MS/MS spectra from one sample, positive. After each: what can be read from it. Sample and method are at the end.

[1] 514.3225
**large (>30%)** 117.0548 [C5H9O3+] 169.1226 [C10H17O2+]
**medium (5-30%)** 97.1013 [C7H13+] 99.0442 [C5H7O2+] 103.0391 [C4H7O3+] 125.0963 [C8H13O+] 157.1226 [C9H17O2+]
**small (<5%)** 89.0599 [C4H9O2+] 127.0391 [C6H7O3+] 161.0813 [C7H13O4+]
ID: Ion C23H48NO11+, likely [M+NH4]+ of C23H44O11; structure open. Eluted at 8.0 min.

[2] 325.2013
**large (>30%)** 83.0858 [C6H11+] 95.0857 [C7H11+] 107.0857 [C8H11+] 109.1013 [C8H13+] 117.0548 [C5H9O3+] 119.0857 [C9H11+] 121.1013 [C9H13+] 133.1013 [C10H13+ (C8H16O5 lost)] 135.0806 [C9H11O+ (C9H18O4 lost)] 145.1014 [C11H13+ (C7H16O5 lost)] 149.0963 [C10H13O+ (C8H16O4 lost)] 159.1170 [C12H15+ (C6H14O5 lost)] 161.0963 [C11H13O+ (C7H16O4 lost)] 173.1329 [C13H17+ (C5H12O5 lost)] 174.1210 179.1069 [C11H15O2+ (C7H14O3 lost)] 187.1120 205.1226 [C13H17O2+ (C5H12O3 lost)] 217.1591 [C15H21O+ (C3H8O4 lost)] 233.1176 235.1696 [C15H23O2+ (C3H6O3 lost)] 243.1747 [C17H23O+ (CH6O4 lost)] 245.1539 [C16H21O2+ (C2H8O3 lost)] 261.1853 [C17H25O2+ (CH2O2 + H2O lost)] 263.1649 [C16H23O3+ (C2H6O2 lost)] 271.1695 [C18H23O2+ (3 H2O lost)] 289.1797 [C18H25O3+ (2 H2O lost)] 307.1908 [C18H27O4+ (H2O lost)]
ID: The ion is C18H29O5+. Eluted at 8.1 min.

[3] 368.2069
**large (>30%)** 81.0701 [C6H9+] 109.0649 [C7H9O+] 116.0707 117.0547 [C5H9O3+] 122.0965 150.0916 [C9H12NO+] 155.1068 [C9H15O2+] 164.1071 [C10H14NO+] 182.1178 [C10H16NO2+ (C9H14O4 lost)] 192.1020 [C11H14NO2+ (C8H16O4 lost)] 224.1285 [C12H18NO3+ (C7H12O3 lost)] 273.1488 [C17H21O3+ (C2H9NO3 lost)] 287.1644 [C18H23O3+ (CH7NO3 lost)] 305.1745 [C18H25O4+ (CH5NO2 lost)] 319.1543 [C18H23O5+ (CH7NO lost)] 333.1696 [C19H25O5+ (H2O + NH3 lost)] 351.1803 [C19H27O6+ (NH3 lost)]
**medium (5-30%)** 95.0856 [C7H11+] 105.0699 [C8H9+] 123.0807 [C8H11O+] 151.0756 [C9H11O2+] 158.0812 [C7H12NO3+] 173.1173 [C9H17O3+ (C10H13NO3 lost)] 245.1540 [C16H21O2+ (C3H9NO4 lost)] 255.1380 [C17H19O2+ (C2H11NO4 lost)] 301.1436 [C18H21O4+ (CH9NO2 lost)] 315.1589 [C19H23O4+ (2 H2O + NH3 lost)] 333.2065
ID: The ion is C19H30NO6+. Eluted at 8.1 min.

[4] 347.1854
**large (>30%)** 191.0703 [C11H11O3+ (C9H16O2 lost)] 197.1535 [C12H21O2+ (C8H6O3 lost)] 329.1748 [C20H25O4+ (H2O lost)] 347.1844 [C20H27O5+ (precursor)]
**medium (5-30%)** 89.0598 93.0700 [C7H9+] 95.0856 [C7H11+] 97.0650 [C6H9O+] 99.0442 [C5H7O2+] 107.0856 [C8H11+] 109.0649 [C7H9O+] 119.0856 [C9H11+] 121.0649 [C8H9O+] 135.0807 [C9H11O+] 145.1014 [C11H13+] 155.1066 [C9H15O2+ (C11H12O3 lost)] 157.1012 [C12H13+ (C8H14O5 lost)] 159.1169 [C12H15+ (C8H12O5 lost)] 163.0755 [C10H11O2+ (C10H16O3 lost)] 169.1227 [C10H17O2+ (C10H10O3 lost)] 171.1171 [C13H15+ (C7H12O5 lost)] 173.0963 [C12H13O+ (C8H14O4 lost)] 269.1537 [C18H21O2+ (C2H6O3 lost)] 283.1692 [C19H23O2+ (CH2O2 + H2O lost)] 287.1645 [C18H23O3+ (C2H4O2 lost)] 301.1798 [C19H25O3+ (CH2O2 lost)] 311.1650 [C20H23O3+ (2 H2O lost)] 315.1596 [C19H23O4+ (CH4O lost)]
ID: The ion is C20H27O5+. Eluted at 7.9 min.

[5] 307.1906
**large (>30%)** 187.1121 [C13H15O+ (C5H12O3 lost)] 189.1276 [C13H17O+ (C5H10O3 lost)] 243.1747 [C17H23O+ (CH2O2 + H2O lost)] 271.1694 [C18H23O2+ (2 H2O lost)] 289.1801 [C18H25O3+ (H2O lost)] 307.1905 [C18H27O4+ (precursor)]
**medium (5-30%)** 95.0857 [C7H11+] 99.0442 107.0856 [C8H11+] 109.1014 [C8H13+ (C10H14O4 lost)] 119.0858 [C9H11+ (C9H16O4 lost)] 121.1012 [C9H13+ (C9H14O4 lost)] 133.1013 [C10H13+ (C8H14O4 lost)] 135.0807 149.0964 [C10H13O+ (C8H14O3 lost)] 155.0704 159.1170 [C12H15+ (C6H12O4 lost)] 161.0962 [C11H13O+ (C7H14O3 lost)] 171.1168 [C13H15+ (C5H12O4 lost)] 195.1017 [C11H15O3+ (C7H12O lost)] 201.1272 [C14H17O+ (C4H10O3 lost)] 205.1227 [C13H17O2+ (C5H10O2 lost)] 229.1226 [C15H17O2+ (C3H10O2 lost)] 231.1383 [C15H19O2+ (C3H8O2 lost)] 247.1332 [C15H19O3+ (C3H8O lost)] 249.1493 [C15H21O3+ (C3H6O lost)] 261.1851 [C17H25O2+ (CH2O2 lost)] 289.1441
ID: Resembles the [M+H]+ spectrum of parthenolide (C=C1C(=O)OC2C1CCC(C)=CCCC1(C)OC21, m/z 249.1485); the precursor differs by +C3H6O. 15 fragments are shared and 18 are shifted. Formula C18H26O4, [M+H]+. The formula is firmer than the structure. Eluted at 8.0 min.

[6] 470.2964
**large (>30%)** 97.1013 [C7H13+] 125.0963 [C8H13O+] 157.1226 [C9H17O2+] 169.1225 [C10H17O2+]
**medium (5-30%)** 83.0858 [C6H11+] 89.0599 [C4H9O2+] 103.0391 [C4H7O3+] 107.0857 [C8H11+] 117.0547 [C5H9O3+] 297.1538 [C12H25O8+ (C9H19NO2 lost)]
**small (<5%)** 87.0442 [C4H7O2+] 99.0442 [C5H7O2+] 133.0861 [C6H13O3+]
ID: Ion C21H44NO10+, likely [M+NH4]+ of C21H40O10; structure open. Likely class: Carboxylic acids and derivatives. Eluted at 7.9 min.

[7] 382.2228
**large (>30%)** 169.1225 [C10H17O2+] 347.1856 [C20H27O5+ (H2O + NH3 lost)] 365.1962 [C20H29O6+ (NH3 lost)]
**medium (5-30%)** 89.0598 [C4H9O2+] 99.0442 [C5H7O2+] 107.0856 [C8H11+] 117.0548 [C5H9O3+] 121.1012 [C9H13+] 133.0861 [C6H13O3+] 139.1117 [C9H15O+] 147.1168 [C11H15+] 155.1066 [C9H15O2+] 195.1224 [C8H19O5+ (C12H13NO lost)] 197.1536 [C12H21O2+ (C8H11NO4 lost)] 217.1228 [C14H17O2+ (C6H15NO4 lost)] 245.1177 273.1852 [C18H25O2+ (C2H7NO4 lost)] 283.1696 [C19H23O2+ (CH9NO4 lost)] 287.1643 [C18H23O3+ (C2H9NO3 lost)] 291.1958 [C18H27O3+ (C2H5NO3 lost)] 301.1801 [C19H25O3+ (CH7NO3 lost)] 315.1593 [C19H23O4+ (CH9NO2 lost)] 319.1540 [C18H23O5+ (C2H9NO lost)] 319.1904 [C19H27O4+ (CH5NO2 lost)] 329.1750 [C20H25O4+ (2 H2O + NH3 lost)] 333.1699 [C19H25O5+ (CH7NO lost)] 347.1482 365.1578
ID: Ion C20H32NO6+, likely [M+NH4]+ of C20H28O6; structure open. Eluted at 7.9 min.

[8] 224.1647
**large (>30%)** 206.1542 [C13H20NO+ (H2O lost)] 224.1647 [C13H22NO2+ (precursor)]
**medium (5-30%)** 164.1072 [C10H14NO+ (C3H8O lost)]
**small (<5%)** 138.0915 [C8H12NO+ (C5H10O lost)] 152.1072 [C9H14NO+ (C4H8O lost)] 163.0994 178.1226 [C11H16NO+ (C2H6O lost)]
ID: Ion C13H22NO2+, likely [M+H]+ of C13H21NO2; structure open. Eluted at 8.1 min.

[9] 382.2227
**large (>30%)** 195.1228 [C8H19O5+ (C12H13NO lost)] 287.1643 [C18H23O3+ (C2H9NO3 lost)] 301.1799 [C19H25O3+ (CH7NO3 lost)] 315.1592 [C19H23O4+ (CH9NO2 lost)] 319.1905 [C19H27O4+ (CH5NO2 lost)] 329.1754 [C20H25O4+ (2 H2O + NH3 lost)] 333.1700 [C19H25O5+ (CH7NO lost)] 347.1481 347.1855 [C20H27O5+ (H2O + NH3 lost)] 365.1582 365.1962 [C20H29O6+ (NH3 lost)]
**medium (5-30%)** 89.0599 [C4H9O2+] 107.0857 [C8H11+] 109.0650 [C7H9O+] 119.0857 [C9H11+] 133.1013 [C10H13+] 171.1169 [C13H15+] 245.1540 [C16H21O2+ (C4H11NO4 lost)] 259.1339 259.1699 [C17H23O2+ (C3H9NO4 lost)] 269.1537 [C18H21O2+ (C2H11NO4 lost)] 273.1852 [C18H25O2+ (C2H7NO4 lost)] 283.1693 [C19H23O2+ (CH9NO4 lost)] 287.1281 [C17H19O4+ (C3H13NO2 lost)] 305.1386 [C17H21O5+ (C3H11NO lost)] 305.1752 [C18H25O4+ (C2H7NO2 lost)] 319.1539 [C18H23O5+ (C2H9NO lost)] 333.1331
ID: Ion C20H32NO6+, likely [M+NH4]+ of C20H28O6; structure open. Eluted at 8.0 min.

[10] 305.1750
**large (>30%)** 247.1333 [C15H19O3+ (C3H6O lost)] 287.1644 [C18H23O3+ (H2O lost)] 305.1751 [C18H25O4+ (precursor)]
**medium (5-30%)** 93.0701 [C7H9+] 99.0442 [C5H7O2+] 107.0857 [C8H11+ (C10H14O4 lost)] 109.0650 [C7H9O+ (C11H16O3 lost)] 119.0857 [C9H11+ (C9H14O4 lost)] 121.0650 [C8H9O+ (C10H16O3 lost)] 123.0806 [C8H11O+ (C10H14O3 lost)] 131.0858 [C10H11+ (C8H14O4 lost)] 133.1014 [C10H13+ (C8H12O4 lost)] 145.1014 [C11H13+ (C7H12O4 lost)] 149.0962 [C10H13O+ (C8H12O3 lost)] 151.0757 [C9H11O2+ (C9H14O2 lost)] 153.0913 [C9H13O2+ (C9H12O2 lost)] 157.1016 [C12H13+ (C6H12O4 lost)] 159.1172 [C12H15+ (C6H10O4 lost)] 161.0962 [C11H13O+ (C7H12O3 lost)] 171.1172 [C13H15+ (C5H10O4 lost)] 187.1118 [C13H15O+ (C5H10O3 lost)] 189.0912 [C12H13O2+ (C6H12O2 lost)] 205.1227 [C13H17O2+ (C5H8O2 lost)] 227.1434 [C16H19O+ (C2H6O3 lost)] 245.1177 [C15H17O3+ (C3H8O lost)] 245.1539 [C16H21O2+ (C2H4O2 lost)] 259.1697 [C17H23O2+ (CH2O2 lost)] 269.1538 [C18H21O2+ (2 H2O lost)]
ID: The ion is C18H25O4+. Eluted at 8.0 min.

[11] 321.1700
**large (>30%)** 151.0758 [C9H11O2+ (C9H14O3 lost)] 155.1068 [C9H15O2+ (C9H10O3 lost)] 193.1225 [C12H17O2+ (C6H8O3 lost)] 243.1384 [C16H19O2+ (C2H6O3 lost)] 261.1493 [C16H21O3+ (C2H4O2 lost)] 303.1591 [C18H23O4+ (H2O lost)] 321.1695 [C18H25O5+ (precursor)]
**medium (5-30%)** 95.0856 [C7H11+] 97.0650 [C6H9O+] 105.0700 [C8H9+] 107.0857 [C8H11+] 109.0651 [C7H9O+] 113.0962 [C7H13O+] 119.0857 [C9H11+] 121.1013 [C9H13+] 133.1013 [C10H13+ (C8H12O5 lost)] 145.1013 [C11H13+ (C7H12O5 lost)] 159.1172 [C12H15+ (C6H10O5 lost)] 171.1169 [C13H15+ (C5H10O5 lost)] 173.0961 [C12H13O+ (C6H12O4 lost)] 173.1329 [C13H17+ (C5H8O5 lost)] 175.1120 [C12H15O+ (C6H10O4 lost)] 201.1273 [C14H17O+ (C4H8O4 lost)] 215.1432 [C15H19O+ (C3H6O4 lost)] 257.1537 [C17H21O2+ (CH2O2 + H2O lost)] 275.1643 [C17H23O3+ (CH2O2 lost)] 285.1486 [C18H21O3+ (2 H2O lost)] 289.1446 [C17H21O4+ (CH4O lost)]
ID: Ion C18H25O5+, likely [M+H]+ of C18H24O5; structure open. Eluted at 7.9 min.

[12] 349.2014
**large (>30%)** 81.0701 [C6H9+] 95.0857 [C7H11+] 107.0857 [C8H11+] 119.0857 [C9H11+] 151.0757 [C9H11O2+ (C11H18O3 lost)] 155.1069 [C9H15O2+ (C11H14O3 lost)] 271.1333 [C17H19O3+ (C3H10O2 lost)] 271.1695 [C18H23O2+ (C2H6O3 lost)] 285.1852 [C19H25O2+ (CH2O2 + H2O lost)] 313.1803 [C20H25O3+ (2 H2O lost)] 314.1833 331.1909 [C20H27O4+ (H2O lost)] 349.2005 [C20H29O5+ (precursor)]
**medium (5-30%)** 93.0700 [C7H9+] 109.1014 [C8H13+] 121.1015 [C9H13+] 133.1013 [C10H13+] 135.0807 [C9H11O+] 137.0965 [C9H13O+] 145.1013 [C11H13+] 157.1013 [C12H13+ (C8H16O5 lost)] 171.1169 [C13H15+ (C7H14O5 lost)] 183.1169 [C14H15+ (C6H14O5 lost)] 185.1326 [C14H17+ (C6H12O5 lost)] 229.1226 [C15H17O2+ (C5H12O3 lost)] 243.1383 [C16H19O2+ (C4H10O3 lost)] 303.1593 [C18H23O4+ (C2H6O lost)] 331.1540
ID: The ion is C20H29O5+. Eluted at 8.0 min.

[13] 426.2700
**large (>30%)** 97.1013 [C7H13+] 101.0598 [C5H9O2+] 125.0962 [C8H13O+] 157.1225 [C9H17O2+]
**medium (5-30%)** 83.0857 [C6H11+] 103.0391 [C4H7O3+] 107.0856 [C8H11+] 133.0861 [C6H13O3+] 169.1225 [C10H17O2+]
**small (<5%)** 89.0598 [C4H9O2+] 207.1225 [C9H19O5+] 253.1282 [C10H21O7+ (C9H19NO2 lost)]
ID: Ion C19H40NO9+, likely [M+NH4]+ of C19H36O9; structure open. Eluted at 7.9 min.

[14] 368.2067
**large (>30%)** 273.1487 [C17H21O3+ (C2H9NO3 lost)] 287.1643 [C18H23O3+ (CH7NO3 lost)] 301.1436 [C18H21O4+ (CH9NO2 lost)] 305.1749 [C18H25O4+ (CH5NO2 lost)] 315.1591 [C19H23O4+ (2 H2O + NH3 lost)] 319.1535 [C18H23O5+ (CH7NO lost)] 333.1697 [C19H25O5+ (H2O + NH3 lost)] 351.1805 [C19H27O6+ (NH3 lost)]
**medium (5-30%)** 81.0702 [C6H9+] 95.0856 [C7H11+] 105.0699 [C8H9+] 107.0856 [C8H11+] 109.0649 [C7H9O+] 109.1013 [C8H13+] 116.0708 119.0857 [C9H11+] 122.0965 182.1180 [C10H16NO2+ (C9H14O4 lost)] 227.1435 [C16H19O+ (C3H11NO5 lost)] 231.1382 [C15H19O2+ (C4H11NO4 lost)] 245.1543 [C16H21O2+ (C3H9NO4 lost)] 255.1381 [C17H19O2+ (C2H11NO4 lost)] 259.1332 [C16H19O3+ (C3H11NO3 lost)] 259.1694 [C17H23O2+ (C2H7NO4 lost)] 291.1591 [C17H23O4+ (C2H7NO2 lost)] 315.1958 333.2065 351.1427
ID: The ion is C19H30NO6+. Eluted at 7.9 min.

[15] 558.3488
**large (>30%)** 117.0547 [C5H9O3+] 125.0963 [C8H13O+] 157.1226 [C9H17O2+] 169.1225 [C10H17O2+]
**medium (5-30%)** 89.0599 [C4H9O2+] 97.1013 [C7H13+] 99.0442 [C5H7O2+] 103.0391 [C4H7O3+] 133.0861 [C6H13O3+] 184.0735 [C9H12O4+•]
**small (<5%)** 83.0858 [C6H11+] 87.0442 [C4H7O2+] 161.0812 [C7H13O4+]
ID: Ion C25H52NO12+, likely [M+NH4]+ of C25H48O12; structure open. Likely class: Carboxylic acids and derivatives. Eluted at 8.0 min.

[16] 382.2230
**large (>30%)** 97.1013 [C7H13+] 125.0963 [C8H13O+] 157.1225 [C9H17O2+] 301.1807 [C19H25O3+ (CH7NO3 lost)] 319.1917 [C19H27O4+ (CH5NO2 lost)] 329.1760 [C20H25O4+ (2 H2O + NH3 lost)] 347.1869 365.1977
**medium (5-30%)** 83.0857 [C6H11+] 107.0856 [C8H11+] 119.0858 [C9H11+] 133.1013 [C10H13+] 143.1069 [C8H15O2+] 147.0808 [C10H11O+] 169.1226 [C10H17O2+] 269.1537 [C18H21O2+ (C2H11NO4 lost)] 273.1856 [C18H25O2+ (C2H7NO4 lost)] 283.1703 [C19H23O2+ (CH9NO4 lost)] 287.1651 [C18H23O3+ (C2H9NO3 lost)] 301.1444 [C18H21O4+ (C2H11NO2 lost)] 305.1396 [C17H21O5+ (C3H11NO lost)] 305.1759 [C18H25O4+ (C2H7NO2 lost)] 315.1603 [C19H23O4+ (CH9NO2 lost)] 319.1548 [C18H23O5+ (C2H9NO lost)] 333.1341 333.1711 347.1489 365.1594
ID: Ion C20H32NO6+, likely [M+NH4]+ of C20H28O6; structure open. Eluted at 7.8 min.

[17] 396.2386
**large (>30%)** 83.0493 [C5H7O+] 95.0493 [C6H7O+] 95.0856 [C7H11+] 103.0391 [C4H7O3+] 107.0856 [C8H11+] 121.1013 [C9H13+] 123.0806 [C8H11O+] 139.1118 [C9H15O+] 163.1119 [C11H15O+] 165.0912 [C10H13O2+] 179.1432 [C12H19O+] 197.1536 [C12H21O2+ (C9H13NO4 lost)] 333.1697 [C19H25O5+ (C2H9NO lost)] 361.1638 379.1745
**medium (5-30%)** 89.0599 93.0700 [C7H9+] 115.0755 [C6H11O2+] 119.0857 [C9H11+] 175.1120 [C12H15O+] 229.1588 [C16H21O+ (C5H13NO5 lost)] 257.1540 275.1645 [C17H23O3+ (C4H11NO3 lost)] 289.1798 [C18H25O3+ (C3H9NO3 lost)] 347.1485 360.2187 361.2021 [C21H29O5+ (H2O + NH3 lost)] 378.2302
ID: The ion is C21H34NO6+. Eluted at 8.1 min.

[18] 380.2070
**large (>30%)** 285.1489 [C18H21O3+ (C2H9NO3 lost)] 299.1644 [C19H23O3+ (CH7NO3 lost)] 317.1746 [C19H25O4+ (CH5NO2 lost)] 327.1588 [C20H23O4+ (2 H2O + NH3 lost)] 331.1540 [C19H23O5+ (CH7NO lost)] 345.1700 [C20H25O5+ (H2O + NH3 lost)] 363.1803 [C20H27O6+ (NH3 lost)]
**medium (5-30%)** 81.0701 [C6H9+] 93.0700 [C7H9+] 95.0856 [C7H11+] 107.0856 [C8H11+] 109.1014 [C8H13+] 114.0916 119.0857 [C9H11+] 131.0856 [C10H11+] 145.1013 [C11H13+] 171.1170 [C13H15+] 225.1275 239.1443 243.1383 [C16H19O2+ (C4H11NO4 lost)] 253.1592 [C18H21O+ (C2H9NO5 lost)] 257.1540 [C17H21O2+ (C3H9NO4 lost)] 267.1380 [C18H19O2+ (C2H11NO4 lost)] 271.1694 [C18H23O2+ (C2H7NO4 lost)] 303.1593 [C18H23O4+ (C2H7NO2 lost)] 313.1438 [C19H21O4+ (CH9NO2 lost)] 345.2069 348.2687
ID: The ion is C20H30NO6+. Eluted at 8.0 min.

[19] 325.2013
**large (>30%)** 95.0857 [C7H11+] 99.0806 [C6H11O+] 107.0857 [C8H11+] 109.0650 [C7H9O+] 109.1014 [C8H13+] 119.0856 [C9H11+] 121.1013 [C9H13+] 133.1013 [C10H13+ (C8H16O5 lost)] 135.0806 [C9H11O+ (C9H18O4 lost)] 137.0600 [C8H9O2+ (C10H20O3 lost)] 149.0964 [C10H13O+ (C8H16O4 lost)] 159.1171 [C12H15+ (C6H14O5 lost)] 161.0965 [C11H13O+ (C7H16O4 lost)] 177.0913 [C11H13O2+ (C7H16O3 lost)] 179.1070 [C11H15O2+ (C7H14O3 lost)] 187.1120 205.1227 [C13H17O2+ (C5H12O3 lost)] 217.1591 [C15H21O+ (C3H8O4 lost)] 233.1176 235.1696 [C15H23O2+ (C3H6O3 lost)] 243.1749 [C17H23O+ (CH6O4 lost)] 245.1541 [C16H21O2+ (C2H8O3 lost)] 251.1274 [C14H19O4+ (C4H10O lost)] 261.1852 [C17H25O2+ (CH2O2 + H2O lost)] 263.1647 [C16H23O3+ (C2H6O2 lost)] 271.1694 [C18H23O2+ (3 H2O lost)] 289.1799 [C18H25O3+ (2 H2O lost)] 307.1913 [C18H27O4+ (H2O lost)]
ID: The ion is C18H29O5+. Eluted at 8.0 min.

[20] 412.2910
**large (>30%)** 89.0599 [C4H9O2+] 169.1225 [C10H17O2+]
**medium (5-30%)** 81.0702 [C6H9+] 97.1013 [C7H13+] 99.0442 [C5H7O2+] 107.0856 [C8H11+] 109.0651 [C7H9O+] 125.0962 [C8H13O+] 133.0861 [C6H13O3+] 135.0806 [C9H11O+] 157.1223 [C9H17O2+] 177.1127 [C8H17O4+] 239.1489 [C10H23O6+ (C9H19NO2 lost)] 285.1488 287.1282 299.1644 303.1597 317.1752 331.1911 345.1702 349.2006 359.1861 363.1432 363.1815 377.1577 377.1970 395.1639 395.2079
ID: Ion C19H42NO8+, likely [M+NH4]+ of C19H38O8; structure open. Likely class: Fatty Acyls. Eluted at 8.1 min.

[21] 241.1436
**large (>30%)** 107.0856 [C8H11+ (C5H10O4 lost)] 121.1013 [C9H13+ (C4H8O4 lost)] 125.0962 [C8H13O+ (C5H8O3 lost)] 135.1169 [C10H15+ (C3H6O4 lost)] 163.1119 [C11H15O+ (C2H6O3 lost)] 181.1224 [C11H17O2+ (C2H4O2 lost)] 205.1225 [C13H17O2+ (2 H2O lost)] 223.1329 [C13H19O3+ (H2O lost)] 241.1434 [C13H21O4+ (precursor)]
**medium (5-30%)** 81.0701 [C6H9+ (C7H12O4 lost)] 93.0700 [C7H9+ (C6H12O4 lost)] 95.0856 [C7H11+ (C6H10O4 lost)] 109.1013 [C8H13+ (C5H8O4 lost)] 119.0857 [C9H11+ (C4H10O4 lost)] 123.0805 [C8H11O+ (C5H10O3 lost)] 133.1013 [C10H13+ (C3H8O4 lost)] 135.0808 [C9H11O+ (C4H10O3 lost)] 145.1013 [C11H13+ (C2H8O4 lost)] 153.1275 [C10H17O+ (C3H4O3 lost)] 159.1171 [C12H15+ (CH6O4 lost)] 161.0962 [C11H13O+ (C2H8O3 lost)] 165.0912 [C10H13O2+ (C3H8O2 lost)] 167.0706 [C9H11O3+ (C4H10O lost)] 177.1275 [C12H17O+ (CH2O2 + H2O lost)] 179.1067 [C11H15O2+ (C2H6O2 lost)] 191.1067 [C12H15O2+ (CH6O2 lost)] 195.1376 [C12H19O2+ (CH2O2 lost)] 209.1173 [C12H17O3+ (CH4O lost)]
ID: Ion C13H21O4+, likely [M+H]+ of C13H20O4; structure open. Eluted at 8.0 min.

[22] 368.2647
**large (>30%)** 89.0598 [C4H9O2+] 169.1225 [C10H17O2+ (C7H21NO5 lost)]
**medium (5-30%)** 97.1013 [C7H13+] 99.0442 [C5H7O2+] 107.0856 [C8H11+] 125.0962 [C8H13O+] 133.0861 [C6H13O3+] 157.1225 [C9H17O2+] 177.1124 [C8H17O4+ (C9H21NO3 lost)] 195.1229 [C8H19O5+ (C9H19NO2 lost)] 245.1538 273.1489 287.1646 291.1593 301.1441 305.1753 315.1592 319.1543 319.2128 [C16H31O6+ (CH7NO lost)] 333.1701 333.2068 351.1806
**small (<5%)** 255.1381 259.1693
ID: Ion C17H38NO7+, likely [M+NH4]+ of C17H34O7; structure open. Eluted at 8.0 min.

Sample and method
Source given for the study: Ocean Environmental Samples
Mass spectrometer: Q Exactive
Study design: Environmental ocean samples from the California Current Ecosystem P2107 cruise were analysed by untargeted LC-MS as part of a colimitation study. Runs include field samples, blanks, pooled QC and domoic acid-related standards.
Method: Q Exactive
Dataset: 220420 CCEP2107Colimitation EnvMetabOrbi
Keywords: Ocean
